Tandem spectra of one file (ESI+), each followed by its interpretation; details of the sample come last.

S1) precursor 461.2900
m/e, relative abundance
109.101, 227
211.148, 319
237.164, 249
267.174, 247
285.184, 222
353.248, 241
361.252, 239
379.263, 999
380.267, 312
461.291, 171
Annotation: Ion formula C27H41O6+; adduct and structure open. Confidence 0.95. Eluted at 4.0 min.
Assigned peaks: m/z 461.291 C27H41O6+ precursor; m/z 379.263 C26H35O2+ (CH6O4 lost); m/z 361.252 C26H33O+; m/z 353.248 C24H33O2+; m/z 285.184 C19H25O2+; m/z 267.174 C19H23O+; m/z 237.164 C18H21+; m/z 211.148 C16H19+; m/z 109.101 C8H13+

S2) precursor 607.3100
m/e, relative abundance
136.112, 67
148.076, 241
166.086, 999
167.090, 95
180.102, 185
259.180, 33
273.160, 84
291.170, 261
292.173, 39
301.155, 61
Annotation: Ion formula C33H43N4O7+; adduct and structure open. Confidence 0.97. Eluted at 3.9 min.
Assigned peaks: m/z 301.155 C17H21N2O3+; m/z 291.170 C16H23N2O3+; m/z 273.160 C16H21N2O2+; m/z 180.102 C10H14NO2+; m/z 166.086 C9H12NO2+; m/z 148.076 C9H10NO+; m/z 136.112 C9H14N+

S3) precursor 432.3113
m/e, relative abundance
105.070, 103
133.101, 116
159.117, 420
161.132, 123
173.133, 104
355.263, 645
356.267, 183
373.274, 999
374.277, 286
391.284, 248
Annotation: Ion formula C26H42NO4+; adduct and structure open. This ion alone may not settle the call. Confidence 0.97. Eluted at 4.6 min.
Assigned peaks: m/z 391.284 C24H39O4+ (C2H3N lost); m/z 373.274 C24H37O3+ (C2H5NO lost); m/z 355.263 C24H35O2+ (C2H7NO2 lost); m/z 173.133 C13H17+; m/z 161.132 C12H17+; m/z 159.117 C12H15+; m/z 133.101 C10H13+; m/z 105.070 C8H9+

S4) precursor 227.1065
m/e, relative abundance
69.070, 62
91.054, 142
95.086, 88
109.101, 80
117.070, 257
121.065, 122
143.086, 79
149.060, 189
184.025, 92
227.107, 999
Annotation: Ion formula C15H15O2+; adduct and structure open. Confidence 1.00. Eluted at 4.8 min.
Assigned peaks: m/z 227.107 C15H15O2+ precursor; m/z 149.060 C9H9O2+ (C6H6 lost); m/z 143.086 C11H11+ (C4H4O2 lost); m/z 121.065 C8H9O+; m/z 117.070 C9H9+; m/z 95.086 C7H11+; m/z 91.054 C7H7+; m/z 69.070 C5H9+

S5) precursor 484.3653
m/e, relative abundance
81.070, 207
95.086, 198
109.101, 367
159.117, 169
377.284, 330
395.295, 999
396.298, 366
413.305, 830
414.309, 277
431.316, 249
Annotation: Ion C27H50NO6+, likely [M+NH4]+ of C27H46O6; structure open. Likely class: Steroids and steroid derivatives. Confidence 0.96. Eluted at 3.9 min.
Assigned peaks: m/z 431.316 C27H43O4+ (2 H2O + NH3 lost); m/z 413.305 C27H41O3+ (H9NO3 lost); m/z 395.295 C27H39O2+ (H11NO4 lost); m/z 159.117 C12H15+; m/z 109.101 C8H13+; m/z 95.086 C7H11+; m/z 81.070 C6H9+

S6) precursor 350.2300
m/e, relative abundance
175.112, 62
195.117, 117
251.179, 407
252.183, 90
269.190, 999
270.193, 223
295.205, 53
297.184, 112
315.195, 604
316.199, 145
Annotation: Ion C20H32NO4+, likely [M+NH4]+ of C20H28O4; structure open. Confidence 0.98. Eluted at 3.8 min.
Assigned peaks: m/z 315.195 C20H27O3+ (H2O + NH3 lost); m/z 297.184 C20H25O2+ (2 H2O + NH3 lost); m/z 269.190 C19H25O+ (CH7NO3 lost); m/z 251.179 C19H23+ (CH9NO4 lost); m/z 175.112 C12H15O+

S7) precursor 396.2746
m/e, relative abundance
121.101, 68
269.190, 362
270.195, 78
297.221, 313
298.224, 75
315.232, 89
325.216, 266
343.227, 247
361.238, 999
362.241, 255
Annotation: Ion C22H38NO5+, likely [M+NH4]+ of C22H34O5; structure open. Likely class: Steroids and steroid derivatives. Confidence 0.97. Eluted at 3.7 min.
Assigned peaks: m/z 361.238 C22H33O4+ (H2O + NH3 lost); m/z 343.227 C22H31O3+ (2 H2O + NH3 lost); m/z 325.216 C22H29O2+ (H9NO3 lost); m/z 315.232 C21H31O2+ (CH7NO3 lost); m/z 297.221 C21H29O+ (CH9NO4 lost); m/z 269.190 C19H25O+; m/z 121.101 C9H13+

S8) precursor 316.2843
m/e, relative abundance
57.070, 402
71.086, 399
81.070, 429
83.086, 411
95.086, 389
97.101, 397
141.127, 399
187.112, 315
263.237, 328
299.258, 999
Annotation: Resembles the [M+NH4]+ spectrum of Neodihydroprotolichesterinic acid (CC1C(=O)OC(CCCCCCCCCC(C)(C)C)C1C(=O)O, m/z 344.2795); the precursor differs by -CO. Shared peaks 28, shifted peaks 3. So [M+NH4]+ of C18H34O3. The formula is firmer than the structure. Eluted at 5.5 min.
Assigned peaks: m/z 299.258 C18H35O3+ (NH3 lost); m/z 263.237 C18H31O+ (2 H2O + NH3 lost); m/z 97.101 C7H13+; m/z 95.086 C7H11+; m/z 83.086 C6H11+; m/z 81.070 C6H9+; m/z 71.086 C5H11+; m/z 57.070 C4H9+

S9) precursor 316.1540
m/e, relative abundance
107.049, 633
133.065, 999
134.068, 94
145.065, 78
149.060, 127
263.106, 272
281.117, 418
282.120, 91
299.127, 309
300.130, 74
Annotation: [M+NH4]+, C18H18O4, O=C1OCC(Cc2cccc(O)c2)C1Cc1cccc(O)c1, Enterolactone [level 2]. Eluted at 3.7 min.
Assigned peaks: m/z 299.127 C18H19O4+ (NH3 lost); m/z 281.117 C18H17O3+ (H2O + NH3 lost); m/z 263.106 C18H15O2+ (2 H2O + NH3 lost); m/z 149.060 C9H9O2+; m/z 145.065 C10H9O+; m/z 133.065 C9H9O+; m/z 107.049 C7H7O+ (piece *Cc1cccc(O)c1)

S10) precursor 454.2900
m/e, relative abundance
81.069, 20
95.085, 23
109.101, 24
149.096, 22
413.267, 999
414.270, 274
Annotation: No annotation. Eluted at 4.8 min.

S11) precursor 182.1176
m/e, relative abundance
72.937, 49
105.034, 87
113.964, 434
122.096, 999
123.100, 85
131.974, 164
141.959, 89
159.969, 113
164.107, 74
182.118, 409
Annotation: Ion C10H16NO2+, likely [M+H]+ of C10H15NO2; structure open. Confidence 0.97. Eluted at 3.5 min.
Assigned peaks: m/z 182.118 C10H16NO2+ precursor; m/z 164.107 C10H14NO+ (H2O lost); m/z 122.096 C8H12N+ (C2H4O2 lost); m/z 105.034 C7H5O+ (C3H11NO lost)
Candidates for C10H15NO2 [M+H]+, with the chance of each: 3-(2,4,5-trimethyl-1H-pyrrol-3-yl)propanoic acid, Cc1[nH]c(C)c(CCC(=O)O)c1C (0.13); 3-(3,4,5-trimethyl-1H-pyrrol-2-yl)propanoic acid, Cc1[nH]c(CCC(=O)O)c(C)c1C (0.06); something else (0.81)

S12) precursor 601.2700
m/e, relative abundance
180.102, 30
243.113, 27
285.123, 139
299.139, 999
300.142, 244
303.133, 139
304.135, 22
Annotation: Ion formula C33H37N4O7+; adduct and structure open. Likely class: Tetrapyrroles and derivatives. Confidence 0.95. Eluted at 4.2 min.
Assigned peaks: m/z 303.133 C16H19N2O4+; m/z 299.139 C17H19N2O3+; m/z 285.123 C16H17N2O3+

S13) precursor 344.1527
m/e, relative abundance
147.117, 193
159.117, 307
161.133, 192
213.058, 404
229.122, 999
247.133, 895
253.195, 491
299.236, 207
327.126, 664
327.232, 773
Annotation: Ion C16H26NO5S+, likely [M+NH4]+ of C16H22O5S; structure open. Confidence 0.96. Eluted at 3.6 min.
Assigned peaks: m/z 327.126 C16H23O5S+ (NH3 lost); m/z 247.133 C15H19O3+ (CH7NO2S lost); m/z 229.122 C15H17O2+; m/z 213.058 C10H13O3S+; m/z 161.133 C12H17+; m/z 159.117 C12H15+; m/z 147.117 C11H15+

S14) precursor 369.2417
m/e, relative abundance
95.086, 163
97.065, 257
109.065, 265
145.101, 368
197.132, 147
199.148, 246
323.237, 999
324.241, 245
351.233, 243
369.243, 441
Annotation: Ion formula C24H33O3+; adduct and structure open. Likely class: Steroids and steroid derivatives. Confidence 1.00. Eluted at 4.4 min.
Assigned peaks: m/z 369.243 C24H33O3+ precursor; m/z 351.233 C24H31O2+ (H2O lost); m/z 323.237 C23H31O+ (CH2O2 lost); m/z 199.148 C15H19+; m/z 197.132 C15H17+; m/z 145.101 C11H13+; m/z 109.065 C7H9O+; m/z 97.065 C6H9O+; m/z 95.086 C7H11+

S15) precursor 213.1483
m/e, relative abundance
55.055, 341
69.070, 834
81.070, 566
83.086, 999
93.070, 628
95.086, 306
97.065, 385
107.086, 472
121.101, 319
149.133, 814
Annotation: Level 2: Dodecanedioic acid | C12H22O4 | [M+H-H2O]+ | O=C(O)CCCCCCCCCCC(=O)O Chain, branch and double-bond positions are not determined. Eluted at 3.9 min.
Assigned peaks: m/z 149.133 C11H17+ (CH2O2 + H2O lost); m/z 121.101 C9H13+ (C3H8O3 lost); m/z 107.086 C8H11+; m/z 97.065 C6H9O+; m/z 95.086 C7H11+; m/z 93.070 C7H9+; m/z 83.086 C6H11+; m/z 81.070 C6H9+; m/z 69.070 C5H9+; m/z 55.055 C4H7+

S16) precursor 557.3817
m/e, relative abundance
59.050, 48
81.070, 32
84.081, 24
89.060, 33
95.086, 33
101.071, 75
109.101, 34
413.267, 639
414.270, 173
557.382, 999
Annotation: Ion C32H54NaO6+, likely [M+Na]+ of C32H54O6; structure open. Confidence 0.90. Eluted at 5.5 min.
Assigned peaks: m/z 557.382 C32H54NaO6+ precursor; m/z 413.267 C24H38NaO4+; m/z 109.101 C8H13+; m/z 95.086 C7H11+; m/z 81.070 C6H9+; m/z 59.050 C3H7O+
Candidates for C32H54O6 [M+Na]+, with the chance of each: CCCCCCCC(=O)OC1CCC2(C)C(C1)CC(O)C1C2CC(O)C2(C)C(C(C)CCC(=O)O)CCC12 (0.48); CCCCCCOC(=O)CCCC(C)(C)c1cc(O)c(C(C)(C)CCCC(=O)OCCCCCC)cc1O (0.09); something else (0.43)

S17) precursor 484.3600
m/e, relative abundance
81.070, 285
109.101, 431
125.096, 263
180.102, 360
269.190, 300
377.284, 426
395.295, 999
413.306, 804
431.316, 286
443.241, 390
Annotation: Ion formula C27H50NO6+; adduct and structure open. Likely class: Steroids and steroid derivatives. Confidence 1.00. Eluted at 3.3 min.
Assigned peaks: m/z 431.316 C27H43O4+ (2 H2O + NH3 lost); m/z 413.306 C27H41O3+ (H9NO3 lost); m/z 395.295 C27H39O2+ (H11NO4 lost); m/z 180.102 C10H14NO2+; m/z 125.096 C8H13O+; m/z 109.101 C8H13+; m/z 81.070 C6H9+

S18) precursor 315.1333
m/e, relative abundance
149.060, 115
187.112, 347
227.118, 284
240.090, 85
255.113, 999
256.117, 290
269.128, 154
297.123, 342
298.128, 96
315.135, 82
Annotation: Ion C17H19N2O4+, likely [M+H]+ of C17H18N2O4; structure open. Confidence 0.75. Eluted at 6.0 min.
Assigned peaks: m/z 315.135 C17H19N2O4+ precursor; m/z 297.123 C17H17N2O3+ (H2O lost); m/z 269.128 C16H17N2O2+ (CH2O2 lost); m/z 255.113 C15H15N2O2+ (C2H4O2 lost); m/z 227.118 C14H15N2O+ (C3H4O3 lost); m/z 187.112 C13H15O+; m/z 149.060 C9H9O2+

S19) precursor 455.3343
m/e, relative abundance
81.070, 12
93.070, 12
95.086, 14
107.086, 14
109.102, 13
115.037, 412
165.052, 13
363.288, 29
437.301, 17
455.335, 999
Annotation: Ion C24H48NaO6+, likely [M+Na]+ of C24H48O6; structure open. Confidence 0.96. Eluted at 5.5 min.
Assigned peaks: m/z 455.335 C24H48NaO6+ precursor; m/z 115.037 C3H8NaO3+

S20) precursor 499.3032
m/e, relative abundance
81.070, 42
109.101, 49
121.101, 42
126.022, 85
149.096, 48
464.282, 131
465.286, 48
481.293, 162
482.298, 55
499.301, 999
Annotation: Ion C28H44NaO6+, likely [M+Na]+ of C28H44O6; structure open. Confidence 0.91. Eluted at 4.4 min.
Assigned peaks: m/z 499.301 C28H44NaO6+ precursor; m/z 481.293 C28H42NaO5+ (H2O lost); m/z 149.096 C10H13O+; m/z 121.101 C9H13+; m/z 109.101 C8H13+; m/z 81.070 C6H9+

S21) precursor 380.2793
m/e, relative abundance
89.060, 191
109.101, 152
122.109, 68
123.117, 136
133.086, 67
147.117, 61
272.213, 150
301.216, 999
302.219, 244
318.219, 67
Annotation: Ion formula C22H38NO4+; adduct and structure open. Confidence 0.98. Eluted at 5.2 min.
Assigned peaks: m/z 301.216 C20H29O2+ (C2H9NO2 lost); m/z 272.213 C19H28O+•; m/z 147.117 C11H15+; m/z 123.117 C9H15+; m/z 109.101 C8H13+

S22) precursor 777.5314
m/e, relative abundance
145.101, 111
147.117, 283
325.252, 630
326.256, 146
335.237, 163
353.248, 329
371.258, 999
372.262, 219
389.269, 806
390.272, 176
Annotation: Ion formula C48H73O8+; adduct and structure open. Likely class: Steroids and steroid derivatives. Confidence 1.00. Eluted at 4.8 min.
Assigned peaks: m/z 389.269 C24H37O4+; m/z 371.258 C24H35O3+; m/z 353.248 C24H33O2+; m/z 335.237 C24H31O+; m/z 325.252 C23H33O+; m/z 147.117 C11H15+; m/z 145.101 C11H13+

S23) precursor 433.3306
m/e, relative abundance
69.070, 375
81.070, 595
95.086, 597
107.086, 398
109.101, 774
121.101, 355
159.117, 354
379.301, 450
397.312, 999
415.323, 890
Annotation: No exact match. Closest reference: Deoxycholic acid, CC(CCC(=O)O)C1CCC2C3CCC4CC(O)CCC4(C)C3CC(O)C12C ([M+H-H2O]+ 375.2894), shifted by +58.0419 (+C3H6O). 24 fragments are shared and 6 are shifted. Ion formula C27H45O4+. Treat the relationship as a lead only. Eluted at 4.7 min.
Assigned peaks: m/z 415.323 C27H43O3+ (H2O lost); m/z 397.312 C27H41O2+ (2 H2O lost); m/z 379.301 C27H39O+ (3 H2O lost); m/z 159.117 C12H15+; m/z 121.101 C9H13+; m/z 109.101 C8H13+; m/z 107.086 C8H11+; m/z 95.086 C7H11+; m/z 81.070 C6H9+; m/z 69.070 C5H9+

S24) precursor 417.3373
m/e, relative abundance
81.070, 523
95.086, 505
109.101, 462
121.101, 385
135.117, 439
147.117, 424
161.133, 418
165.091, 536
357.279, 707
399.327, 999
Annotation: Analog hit: a known compound | CCOC(=O)CCC(C)C1CCC2C3CCC4CC(O)CCC4(C)C3CC(O)C12C | [M+H-H2O]+ | delta +14.0157 | +CH2. 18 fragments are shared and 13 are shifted. That gives C27H45O3+. Treat the relationship as a lead only. Eluted at 5.4 min.
Assigned peaks: m/z 399.327 C27H43O2+ (H2O lost); m/z 357.279 C24H37O2+ (C3H8O lost); m/z 161.133 C12H17+; m/z 147.117 C11H15+; m/z 135.117 C10H15+; m/z 121.101 C9H13+; m/z 109.101 C8H13+; m/z 95.086 C7H11+; m/z 81.070 C6H9+

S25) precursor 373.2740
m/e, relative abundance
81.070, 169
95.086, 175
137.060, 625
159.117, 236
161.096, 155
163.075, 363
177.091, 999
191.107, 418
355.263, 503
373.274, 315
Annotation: Ion formula C24H37O3+; adduct and structure open. Confidence 0.99. Eluted at 5.4 min.
Assigned peaks: m/z 373.274 C24H37O3+ precursor; m/z 355.263 C24H35O2+ (H2O lost); m/z 191.107 C12H15O2+; m/z 177.091 C11H13O2+; m/z 163.075 C10H11O2+; m/z 161.096 C11H13O+; m/z 159.117 C12H15+; m/z 137.060 C8H9O2+; m/z 95.086 C7H11+; m/z 81.070 C6H9+

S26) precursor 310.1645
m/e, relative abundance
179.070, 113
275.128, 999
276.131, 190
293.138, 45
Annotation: Best ion formula, uncertain: C16H24NO5+. Confidence 0.60. Eluted at 3.8 min.
Assigned peaks: m/z 293.138 C16H21O5+ (NH3 lost); m/z 275.128 C16H19O4+ (H2O + NH3 lost); m/z 179.070 C10H11O3+

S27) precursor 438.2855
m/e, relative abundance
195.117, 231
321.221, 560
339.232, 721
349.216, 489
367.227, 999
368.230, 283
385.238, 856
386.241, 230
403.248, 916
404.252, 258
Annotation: Ion C24H40NO6+, likely [M+NH4]+ of C24H36O6; structure open. Likely class: Steroids and steroid derivatives. Confidence 0.98. Eluted at 3.2 min.
Assigned peaks: m/z 403.248 C24H35O5+ (H2O + NH3 lost); m/z 385.238 C24H33O4+ (2 H2O + NH3 lost); m/z 367.227 C24H31O3+ (H9NO3 lost); m/z 349.216 C24H29O2+ (H11NO4 lost); m/z 339.232 C23H31O2+ (CH9NO4 lost); m/z 321.221 C23H29O+; m/z 195.117 C15H15+

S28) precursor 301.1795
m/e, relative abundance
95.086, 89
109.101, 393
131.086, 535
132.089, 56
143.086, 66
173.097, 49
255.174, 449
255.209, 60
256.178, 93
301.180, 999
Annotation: Ion formula C19H25O3+; adduct and structure open. Confidence 1.00. Eluted at 4.8 min.
Assigned peaks: m/z 301.180 C19H25O3+ precursor; m/z 255.174 C18H23O+ (CH2O2 lost); m/z 173.097 C12H13O+; m/z 143.086 C11H11+; m/z 131.086 C10H11+; m/z 109.101 C8H13+; m/z 95.086 C7H11+

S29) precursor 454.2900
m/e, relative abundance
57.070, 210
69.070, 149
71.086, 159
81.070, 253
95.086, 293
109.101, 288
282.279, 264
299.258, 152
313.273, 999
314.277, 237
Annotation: Lipid LPE 16:0 (C21H44NO7P, [M+H]+), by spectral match. The spectrum gives chain length, not branching or attachment site. Eluted at 5.1 min.
Assigned peaks: m/z 313.273 C19H37O3+; m/z 282.279 C18H36NO+; m/z 109.101 C8H13+; m/z 95.086 C7H11+; m/z 81.070 C6H9+; m/z 71.086 C5H11+; m/z 69.070 C5H9+; m/z 57.070 C4H9+

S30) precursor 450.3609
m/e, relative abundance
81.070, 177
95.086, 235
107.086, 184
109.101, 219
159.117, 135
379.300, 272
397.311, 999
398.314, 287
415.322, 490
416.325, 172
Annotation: Ion C27H48NO4+, likely [M+NH4]+ of C27H44O4; structure open. Likely class: Steroids and steroid derivatives. Confidence 0.97. Eluted at 5.2 min.
Assigned peaks: m/z 415.322 C27H43O3+ (H2O + NH3 lost); m/z 397.311 C27H41O2+ (2 H2O + NH3 lost); m/z 379.300 C27H39O+ (H9NO3 lost); m/z 159.117 C12H15+; m/z 109.101 C8H13+; m/z 107.086 C8H11+; m/z 95.086 C7H11+; m/z 81.070 C6H9+

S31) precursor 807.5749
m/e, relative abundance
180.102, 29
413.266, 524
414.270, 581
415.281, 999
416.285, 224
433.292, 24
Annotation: Ion formula C48H80NaO8+; adduct and structure open. Likely class: Steroids and steroid derivatives. Confidence 1.00. Eluted at 5.0 min.
Assigned peaks: m/z 415.281 C24H40NaO4+

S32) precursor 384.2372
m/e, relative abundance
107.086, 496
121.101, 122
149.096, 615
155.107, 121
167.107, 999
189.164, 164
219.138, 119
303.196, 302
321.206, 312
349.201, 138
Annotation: Ion C20H34NO6+, likely [M+NH4]+ of C20H30O6; structure open. Confidence 0.95. Eluted at 3.9 min.
Assigned peaks: m/z 349.201 C20H29O5+ (H2O + NH3 lost); m/z 321.206 C19H29O4+ (CH5NO2 lost); m/z 303.196 C19H27O3+ (CH7NO3 lost); m/z 219.138 C14H19O2+; m/z 189.164 C14H21+; m/z 167.107 C10H15O2+; m/z 155.107 C9H15O2+; m/z 149.096 C10H13O+; m/z 121.101 C9H13+; m/z 107.086 C8H11+

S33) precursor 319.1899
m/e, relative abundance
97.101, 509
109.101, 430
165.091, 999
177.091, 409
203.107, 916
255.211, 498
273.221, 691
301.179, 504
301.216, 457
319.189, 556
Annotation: Ion formula C19H27O4+; adduct and structure open. Confidence 0.99. Eluted at 4.0 min.
Assigned peaks: m/z 319.189 C19H27O4+ precursor; m/z 301.179 C19H25O3+ (H2O lost); m/z 203.107 C13H15O2+; m/z 177.091 C11H13O2+; m/z 165.091 C10H13O2+; m/z 109.101 C8H13+; m/z 97.101 C7H13+

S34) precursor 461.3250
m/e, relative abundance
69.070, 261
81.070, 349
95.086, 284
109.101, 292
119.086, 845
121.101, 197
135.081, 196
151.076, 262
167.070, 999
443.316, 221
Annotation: Ion formula C28H45O5+; adduct and structure open. Likely class: Prenol lipids. Confidence 0.99. Eluted at 6.0 min.
Assigned peaks: m/z 443.316 C28H43O4+ (H2O lost); m/z 167.070 C9H11O3+; m/z 151.076 C9H11O2+; m/z 135.081 C9H11O+; m/z 121.101 C9H13+; m/z 119.086 C9H11+; m/z 109.101 C8H13+; m/z 95.086 C7H11+; m/z 81.070 C6H9+; m/z 69.070 C5H9+

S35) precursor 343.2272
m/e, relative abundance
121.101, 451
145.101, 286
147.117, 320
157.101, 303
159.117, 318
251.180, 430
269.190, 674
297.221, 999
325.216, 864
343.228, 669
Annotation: Ion formula C22H31O3+; adduct and structure open. Confidence 0.99. Eluted at 3.7 min.
Assigned peaks: m/z 343.228 C22H31O3+ precursor; m/z 325.216 C22H29O2+ (H2O lost); m/z 297.221 C21H29O+ (CH2O2 lost); m/z 269.190 C19H25O+ (C3H6O2 lost); m/z 251.180 C19H23+ (C3H8O3 lost); m/z 159.117 C12H15+; m/z 157.101 C12H13+; m/z 147.117 C11H15+; m/z 145.101 C11H13+; m/z 121.101 C9H13+

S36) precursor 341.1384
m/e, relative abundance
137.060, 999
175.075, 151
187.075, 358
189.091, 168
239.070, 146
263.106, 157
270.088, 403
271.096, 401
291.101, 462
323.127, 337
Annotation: Ion formula C20H21O5+; adduct and structure open. Confidence 0.97. Eluted at 3.4 min.
Assigned peaks: m/z 323.127 C20H19O4+ (H2O lost); m/z 291.101 C19H15O3+ (CH6O2 lost); m/z 271.096 C16H15O4+ (C4H6O lost); m/z 270.088 C16H14O4+•; m/z 263.106 C18H15O2+ (C2H6O3 lost); m/z 239.070 C15H11O3+; m/z 189.091 C12H13O2+; m/z 187.075 C12H11O2+; m/z 175.075 C11H11O2+; m/z 137.060 C8H9O2+

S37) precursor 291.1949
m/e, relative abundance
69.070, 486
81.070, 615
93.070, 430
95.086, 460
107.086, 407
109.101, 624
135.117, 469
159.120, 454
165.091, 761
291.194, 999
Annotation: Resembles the [M+H-H2O]+ spectrum of FA 18:3;O (m/z 277.2162); the precursor differs by +O -H2. (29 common, 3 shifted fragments) That gives C18H27O3+. The scaffold is a hypothesis. Eluted at 5.2 min.
Assigned peaks: m/z 291.194 C18H27O3+ precursor; m/z 165.091 C10H13O2+; m/z 135.117 C10H15+; m/z 109.101 C8H13+; m/z 107.086 C8H11+; m/z 95.086 C7H11+; m/z 93.070 C7H9+; m/z 81.070 C6H9+; m/z 69.070 C5H9+

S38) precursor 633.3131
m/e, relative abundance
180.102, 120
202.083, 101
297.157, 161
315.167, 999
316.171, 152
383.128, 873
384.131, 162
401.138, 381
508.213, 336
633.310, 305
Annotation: No confident match or formula. Eluted at 3.9 min.

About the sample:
Organism or sample type: Rattus norvegicus
Mass spectrometer: Q Exactive
Study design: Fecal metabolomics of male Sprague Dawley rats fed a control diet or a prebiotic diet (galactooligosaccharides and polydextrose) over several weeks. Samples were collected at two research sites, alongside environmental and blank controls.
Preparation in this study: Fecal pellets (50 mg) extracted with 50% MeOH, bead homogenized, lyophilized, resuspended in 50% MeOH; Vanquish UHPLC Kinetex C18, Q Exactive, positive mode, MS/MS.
Material: feces
Study: ONR RatStudy
